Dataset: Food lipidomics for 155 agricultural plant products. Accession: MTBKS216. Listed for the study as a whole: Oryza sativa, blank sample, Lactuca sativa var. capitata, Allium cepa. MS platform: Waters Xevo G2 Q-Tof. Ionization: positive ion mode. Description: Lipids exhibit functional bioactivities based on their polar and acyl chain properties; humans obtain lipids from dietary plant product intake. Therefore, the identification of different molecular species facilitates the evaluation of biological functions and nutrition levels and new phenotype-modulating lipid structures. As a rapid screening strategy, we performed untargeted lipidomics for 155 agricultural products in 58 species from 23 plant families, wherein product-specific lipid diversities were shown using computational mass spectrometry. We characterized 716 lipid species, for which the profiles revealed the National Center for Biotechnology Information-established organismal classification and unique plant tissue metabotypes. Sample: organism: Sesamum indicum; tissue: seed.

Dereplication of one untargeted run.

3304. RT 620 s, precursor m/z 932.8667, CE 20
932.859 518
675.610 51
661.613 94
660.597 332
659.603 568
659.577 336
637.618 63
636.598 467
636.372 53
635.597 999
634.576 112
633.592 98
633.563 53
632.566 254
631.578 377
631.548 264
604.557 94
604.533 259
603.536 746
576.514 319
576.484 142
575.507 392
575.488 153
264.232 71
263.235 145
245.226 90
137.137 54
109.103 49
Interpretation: The ion is C59H114NO6+. Class: Glycerolipids. Estimated probability 0.96.
Annotated peaks: 245.226 C18H29+; 263.235 C18H31O+; 264.232 C17H30NO+; 575.507 C37H67O4+; 603.536 C39H71O4+; 604.533 C38H70NO4+; 632.566 C40H74NO4+; 634.576 C40H76NO4+; 635.597 C41H79O4+; 637.618 C41H81O4+; 659.603 C43H79O4+; 660.597 C42H78NO4+; 661.613 C43H81O4+; 932.859 precursor

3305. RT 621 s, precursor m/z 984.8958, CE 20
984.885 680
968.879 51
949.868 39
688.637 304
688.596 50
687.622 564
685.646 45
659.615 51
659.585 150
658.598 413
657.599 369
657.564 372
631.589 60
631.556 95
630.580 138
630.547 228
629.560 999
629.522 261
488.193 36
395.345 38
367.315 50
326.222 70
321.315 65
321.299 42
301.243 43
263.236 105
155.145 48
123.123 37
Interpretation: The ion is C63H118NO6+. Class: Glycerolipids. Estimated probability 0.97.
Annotated peaks: 263.236 C18H31O+; 321.315 C22H41O+; 630.547 C40H72NO4+; 630.580 C41H76NO3+; 631.589 C38H79O6+; 657.599 C40H81O6+; 658.598 C39H80NO6+; 659.615 C40H83O6+; 685.646 C46H85O3+; 984.885 precursor

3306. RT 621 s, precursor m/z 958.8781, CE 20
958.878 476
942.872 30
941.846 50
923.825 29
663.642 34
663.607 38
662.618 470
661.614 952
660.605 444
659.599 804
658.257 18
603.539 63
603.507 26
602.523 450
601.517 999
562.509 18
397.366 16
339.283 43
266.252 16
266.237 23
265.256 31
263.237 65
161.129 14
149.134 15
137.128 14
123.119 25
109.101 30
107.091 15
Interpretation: triacylglycerol; TG 58:3; C61H112O6; [M+NH4]+.
Annotated peaks: 263.237 C18H31O+; 601.517 C39H69O4+; 603.539 C39H71O4+; 659.599 C43H79O4+; 661.614 C43H81O4+; 941.846 C61H113O6+ (loss of NH3); 958.878 precursor

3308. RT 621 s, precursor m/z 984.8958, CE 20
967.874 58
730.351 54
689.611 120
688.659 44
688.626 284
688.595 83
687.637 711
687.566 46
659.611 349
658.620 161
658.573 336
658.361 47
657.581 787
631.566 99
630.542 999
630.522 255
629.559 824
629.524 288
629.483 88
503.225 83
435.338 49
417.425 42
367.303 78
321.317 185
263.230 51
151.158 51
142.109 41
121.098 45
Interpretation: The ion is C63H118NO6+. Class: Glycerolipids. Estimated probability 0.97.
Annotated peaks: 321.317 C22H41O+; 367.303 C26H39O+; 630.542 C40H72NO4+; 657.581 C43H77O4+; 658.573 C42H76NO4+; 688.626 C44H82NO4+; 688.659 C45H86NO3+; 689.611 C44H81O5+; 967.874 C63H115O6+ (loss of NH3)

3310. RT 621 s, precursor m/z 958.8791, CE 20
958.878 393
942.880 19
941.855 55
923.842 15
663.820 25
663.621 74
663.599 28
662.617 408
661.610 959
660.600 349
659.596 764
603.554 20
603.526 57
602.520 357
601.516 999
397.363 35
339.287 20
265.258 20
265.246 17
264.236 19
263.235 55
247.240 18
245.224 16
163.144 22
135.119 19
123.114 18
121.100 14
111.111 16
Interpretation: Lipid: TG 58:3 (C61H112O6, [M+NH4]+).
Annotated peaks: 263.235 C18H31O+; 601.516 C39H69O4+; 659.596 C43H79O4+; 661.610 C43H81O4+; 941.855 C61H113O6+ (loss of NH3); 958.878 precursor

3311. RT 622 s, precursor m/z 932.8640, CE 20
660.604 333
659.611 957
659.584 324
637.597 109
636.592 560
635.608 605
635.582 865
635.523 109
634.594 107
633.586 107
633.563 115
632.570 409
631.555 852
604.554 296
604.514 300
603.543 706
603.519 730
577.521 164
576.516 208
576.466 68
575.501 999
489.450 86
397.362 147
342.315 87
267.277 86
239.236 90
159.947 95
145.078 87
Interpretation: The ion is C59H114NO6+. Class: Glycerolipids. Estimated probability 0.97.
Annotated peaks: 239.236 C16H31O+; 342.315 C24H40N+; 489.450 C29H61O5+; 575.501 C37H67O4+; 576.516 C33H70NO6+; 577.521 C37H69O4+; 604.554 C35H74NO6+; 633.586 C41H77O4+; 635.523 C39H71O6+; 636.592 C40H78NO4+

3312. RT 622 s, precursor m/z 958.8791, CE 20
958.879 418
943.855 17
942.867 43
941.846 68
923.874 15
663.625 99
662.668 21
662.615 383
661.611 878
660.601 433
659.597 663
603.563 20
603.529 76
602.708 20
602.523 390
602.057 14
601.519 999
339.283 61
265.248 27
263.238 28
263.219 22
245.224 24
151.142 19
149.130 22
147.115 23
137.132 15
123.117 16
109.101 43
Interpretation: Level 3: TG 58:3 | C61H112O6 | [M+NH4]+.
Annotated peaks: 109.101 C8H13+; 601.519 C39H69O4+; 659.597 C43H79O4+; 661.611 C43H81O4+; 663.625 C43H83O4+; 941.846 C61H113O6+ (loss of NH3); 958.879 precursor

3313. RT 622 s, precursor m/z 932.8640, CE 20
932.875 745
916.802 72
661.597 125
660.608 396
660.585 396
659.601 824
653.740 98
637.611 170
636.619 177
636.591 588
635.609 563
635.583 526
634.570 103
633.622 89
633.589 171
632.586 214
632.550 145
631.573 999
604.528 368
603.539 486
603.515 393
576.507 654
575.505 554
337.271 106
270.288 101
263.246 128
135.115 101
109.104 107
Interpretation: The ion is C59H114NO6+. Class: Glycerolipids. Estimated probability 0.99.
Annotated peaks: 337.271 C21H37O3+; 575.505 C37H67O4+; 603.539 C39H71O4+; 604.528 C38H70NO4+; 632.586 C37H78NO6+; 633.622 C42H81O3+; 636.591 C40H78NO4+; 637.611 C41H81O4+; 659.601 C43H79O4+; 660.608 C39H82NO6+; 932.875 precursor

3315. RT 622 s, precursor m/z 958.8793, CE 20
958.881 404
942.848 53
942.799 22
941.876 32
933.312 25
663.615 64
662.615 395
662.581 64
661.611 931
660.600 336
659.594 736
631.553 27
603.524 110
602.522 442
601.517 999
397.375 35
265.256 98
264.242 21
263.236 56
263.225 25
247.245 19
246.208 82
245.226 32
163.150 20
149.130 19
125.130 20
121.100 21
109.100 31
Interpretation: Lipid: TG 58:3 (C61H112O6, [M+NH4]+). Sum composition; the individual chains are not resolved.
Annotated peaks: 246.208 C13H28NO3+; 263.236 C18H31O+; 601.517 C39H69O4+; 659.594 C43H79O4+; 661.611 C43H81O4+; 942.848 C60H112NO6+ (loss of CH4); 958.881 precursor

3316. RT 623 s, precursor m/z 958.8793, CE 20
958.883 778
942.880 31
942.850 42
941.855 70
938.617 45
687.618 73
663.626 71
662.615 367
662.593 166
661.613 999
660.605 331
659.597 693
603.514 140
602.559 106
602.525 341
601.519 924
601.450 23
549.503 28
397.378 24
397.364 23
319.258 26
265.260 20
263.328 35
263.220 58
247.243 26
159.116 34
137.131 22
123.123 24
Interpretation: Level 3: TG 58:3 | C61H112O6 | [M+NH4]+.
Annotated peaks: 263.220 C14H31O4+; 601.519 C39H69O4+; 659.597 C43H79O4+; 661.613 C43H81O4+; 663.626 C43H83O4+; 941.855 C61H113O6+ (loss of NH3); 942.850 C60H112NO6+ (loss of CH4); 958.883 precursor

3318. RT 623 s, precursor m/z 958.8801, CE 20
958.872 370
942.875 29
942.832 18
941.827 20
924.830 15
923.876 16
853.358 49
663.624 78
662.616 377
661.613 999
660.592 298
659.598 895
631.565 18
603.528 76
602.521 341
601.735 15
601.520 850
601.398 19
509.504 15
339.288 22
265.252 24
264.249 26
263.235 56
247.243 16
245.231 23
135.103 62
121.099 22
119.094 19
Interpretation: The ion is C61H116NO6+. Class: Glycerolipids. Estimated probability 1.00.
Annotated peaks: 135.103 C6H15O3+; 601.520 C39H69O4+; 659.598 C43H79O4+; 660.592 C42H78NO4+; 661.613 C43H81O4+; 663.624 C43H83O4+; 958.872 precursor

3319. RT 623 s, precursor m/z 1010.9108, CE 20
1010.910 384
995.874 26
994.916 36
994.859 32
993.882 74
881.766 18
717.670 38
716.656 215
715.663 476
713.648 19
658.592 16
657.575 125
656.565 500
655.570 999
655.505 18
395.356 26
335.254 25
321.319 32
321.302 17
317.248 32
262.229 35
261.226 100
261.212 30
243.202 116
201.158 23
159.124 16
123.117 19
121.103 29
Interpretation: The ion is C65H120NO6+. Class: Glycerolipids. Estimated probability 0.99.
Annotated peaks: 655.570 C43H75O4+; 656.565 C42H74NO4+; 715.663 C47H87O4+; 716.656 C46H86NO4+; 993.882 C65H117O6+ (loss of NH3); 1010.910 precursor

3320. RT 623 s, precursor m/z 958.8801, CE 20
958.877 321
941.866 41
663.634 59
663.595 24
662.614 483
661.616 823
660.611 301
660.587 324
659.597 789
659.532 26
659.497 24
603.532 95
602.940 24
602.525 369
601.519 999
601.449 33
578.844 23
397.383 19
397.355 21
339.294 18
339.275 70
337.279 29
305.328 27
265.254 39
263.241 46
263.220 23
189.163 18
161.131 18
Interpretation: The ion is C61H116NO6+. Class: Glycerolipids. Estimated probability 1.00.
Annotated peaks: 601.519 C39H69O4+; 603.532 C39H71O4+; 659.597 C43H79O4+; 660.611 C39H82NO6+; 661.616 C43H81O4+; 662.614 C42H80NO4+; 663.634 C43H83O4+; 958.877 precursor

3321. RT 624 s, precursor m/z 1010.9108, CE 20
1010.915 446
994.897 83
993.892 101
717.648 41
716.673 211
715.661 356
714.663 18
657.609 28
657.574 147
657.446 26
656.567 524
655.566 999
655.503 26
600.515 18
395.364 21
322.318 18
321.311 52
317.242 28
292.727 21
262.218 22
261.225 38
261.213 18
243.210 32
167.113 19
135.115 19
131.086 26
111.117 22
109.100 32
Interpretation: The ion is C65H120NO6+. Class: Glycerolipids. Estimated probability 0.98.
Annotated peaks: 655.566 C43H75O4+; 656.567 C42H74NO4+; 715.661 C47H87O4+; 716.673 C43H90NO6+; 993.892 C65H117O6+ (loss of NH3); 1010.915 precursor

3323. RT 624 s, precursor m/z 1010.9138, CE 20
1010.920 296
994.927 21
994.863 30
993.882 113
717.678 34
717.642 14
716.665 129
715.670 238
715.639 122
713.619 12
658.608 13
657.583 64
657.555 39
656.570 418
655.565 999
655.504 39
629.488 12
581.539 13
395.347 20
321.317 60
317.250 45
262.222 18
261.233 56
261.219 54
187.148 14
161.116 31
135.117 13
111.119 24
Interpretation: The ion is C65H120NO6+. Class: Glycerolipids. Estimated probability 0.98.
Annotated peaks: 317.250 C21H33O2+; 321.317 C22H41O+; 655.565 C43H75O4+; 657.583 C43H77O4+; 993.882 C65H117O6+ (loss of NH3); 1010.920 precursor

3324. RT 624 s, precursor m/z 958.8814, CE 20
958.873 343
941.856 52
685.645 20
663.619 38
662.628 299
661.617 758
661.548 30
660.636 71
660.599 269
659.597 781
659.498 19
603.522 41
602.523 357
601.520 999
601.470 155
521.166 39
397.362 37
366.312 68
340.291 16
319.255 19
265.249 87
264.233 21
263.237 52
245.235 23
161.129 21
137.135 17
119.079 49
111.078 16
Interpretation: triacylglycerol; TG 58:3; C61H112O6; [M+NH4]+.
Annotated peaks: 263.237 C18H31O+; 601.520 C39H69O4+; 659.597 C43H79O4+; 661.617 C43H81O4+; 941.856 C61H113O6+ (loss of NH3); 958.873 precursor

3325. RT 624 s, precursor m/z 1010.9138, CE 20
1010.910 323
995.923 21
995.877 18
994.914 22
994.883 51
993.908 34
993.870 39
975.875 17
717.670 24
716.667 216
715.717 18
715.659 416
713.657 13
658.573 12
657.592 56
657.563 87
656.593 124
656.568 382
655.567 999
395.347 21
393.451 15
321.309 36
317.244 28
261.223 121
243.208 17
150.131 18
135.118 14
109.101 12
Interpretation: [M+NH4]+ of TG 62:5, C65H116O6 (rule-based lipid annotation).
Annotated peaks: 261.223 C18H29O+; 655.567 C43H75O4+; 656.593 C43H78NO3+; 715.659 C47H87O4+; 994.883 C64H116NO6+ (loss of CH4); 1010.910 precursor

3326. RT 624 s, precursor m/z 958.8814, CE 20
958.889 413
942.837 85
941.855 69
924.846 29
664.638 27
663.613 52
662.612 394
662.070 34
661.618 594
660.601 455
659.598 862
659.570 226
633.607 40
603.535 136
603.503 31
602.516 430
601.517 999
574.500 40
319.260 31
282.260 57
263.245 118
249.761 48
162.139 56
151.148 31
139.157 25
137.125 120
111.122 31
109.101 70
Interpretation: The ion is C61H116NO6+. Class: Glycerolipids. Estimated probability 1.00.
Annotated peaks: 109.101 C8H13+; 574.500 C33H68NO6+; 601.517 C39H69O4+; 602.516 C38H68NO4+; 603.535 C39H71O4+; 659.598 C43H79O4+; 661.618 C43H81O4+; 662.612 C42H80NO4+; 941.855 C61H113O6+ (loss of NH3); 958.889 precursor

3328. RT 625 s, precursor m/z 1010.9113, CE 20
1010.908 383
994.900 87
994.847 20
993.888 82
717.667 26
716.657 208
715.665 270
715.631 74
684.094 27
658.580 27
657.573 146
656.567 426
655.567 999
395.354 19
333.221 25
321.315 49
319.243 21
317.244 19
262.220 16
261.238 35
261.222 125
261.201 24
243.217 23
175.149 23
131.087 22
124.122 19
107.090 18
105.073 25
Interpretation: The ion is C65H120NO6+. Class: Glycerolipids. Estimated probability 0.99.
Annotated peaks: 261.222 C18H29O+; 321.315 C22H41O+; 655.567 C43H75O4+; 715.665 C47H87O4+; 716.657 C46H86NO4+; 993.888 C65H117O6+ (loss of NH3); 1010.908 precursor

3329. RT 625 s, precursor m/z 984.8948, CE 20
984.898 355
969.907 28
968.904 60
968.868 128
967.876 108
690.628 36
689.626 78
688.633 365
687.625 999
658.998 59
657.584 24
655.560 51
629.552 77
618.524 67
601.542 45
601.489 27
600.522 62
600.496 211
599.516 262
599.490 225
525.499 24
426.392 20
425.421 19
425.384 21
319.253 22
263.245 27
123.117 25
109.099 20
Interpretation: The ion is C63H118NO6+. Class: Glycerolipids. Estimated probability 0.97.
Annotated peaks: 600.496 C38H66NO4+; 601.542 C36H73O6+; 629.552 C41H73O4+; 687.625 C45H83O4+; 967.876 C63H115O6+ (loss of NH3); 968.868 C62H114NO6+ (loss of CH4); 984.898 precursor
